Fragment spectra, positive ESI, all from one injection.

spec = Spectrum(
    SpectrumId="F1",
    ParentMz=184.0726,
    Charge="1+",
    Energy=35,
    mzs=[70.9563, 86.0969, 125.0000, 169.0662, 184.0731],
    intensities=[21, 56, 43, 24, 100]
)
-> The ion is C5H15NO4P+. Class: Organic phosphoric acids and derivatives. (p = 0.96). Retention time: 796 s.
Peak assignments: m/z 184.0731 C5H15NO4P+ precursor | m/z 125.0000 C2H6O4P+ loss of C3H9N | m/z 86.0969 C5H12N+ loss of H3PO4

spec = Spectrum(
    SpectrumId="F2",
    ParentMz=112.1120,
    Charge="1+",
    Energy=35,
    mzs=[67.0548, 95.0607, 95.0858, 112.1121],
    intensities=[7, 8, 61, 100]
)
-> The ion is C7H14N+. (p = 1.00). Retention time: 799 s.
Peak assignments: m/z 112.1121 C7H14N+ precursor | m/z 95.0858 C7H11+ loss of NH3 | m/z 67.0548 C5H7+ loss of C2H7N

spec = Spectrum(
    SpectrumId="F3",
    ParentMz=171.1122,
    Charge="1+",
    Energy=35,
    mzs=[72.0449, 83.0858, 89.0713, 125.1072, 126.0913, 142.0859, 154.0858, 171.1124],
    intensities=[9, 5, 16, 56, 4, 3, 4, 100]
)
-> The ion is C8H15N2O2+. (p = 0.99). Retention time: 799 s.
Peak assignments: m/z 171.1124 C8H15N2O2+ precursor | m/z 154.0858 C8H12NO2+ loss of NH3 | m/z 142.0859 C7H12NO2+ loss of CH3N | m/z 126.0913 C7H12NO+ loss of CH3NO | m/z 125.1072 C7H13N2+ loss of CH2O2 | m/z 89.0713 C3H9N2O+ loss of C5H6O | m/z 83.0858 C6H11+ loss of C2H4N2O2 | m/z 72.0449 C3H6NO+ loss of C5H9NO

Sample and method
Sample origin: Mus musculus
Mass spectrometer: Thermo Q Exactive Orbitrap
Study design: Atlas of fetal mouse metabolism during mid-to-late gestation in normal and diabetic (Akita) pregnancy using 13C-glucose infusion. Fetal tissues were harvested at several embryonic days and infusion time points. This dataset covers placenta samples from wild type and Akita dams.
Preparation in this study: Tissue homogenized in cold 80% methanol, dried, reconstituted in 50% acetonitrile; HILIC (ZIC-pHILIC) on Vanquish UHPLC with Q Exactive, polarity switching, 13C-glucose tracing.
Run details: material: placenta; method: HILIC, polarity switching, 13C-glucose tracing; genotype: Akita (diabetic dam); chromatography: HILIC; SeQuant ZIC-HILIC (150 x 2.1mm,5um)
Project: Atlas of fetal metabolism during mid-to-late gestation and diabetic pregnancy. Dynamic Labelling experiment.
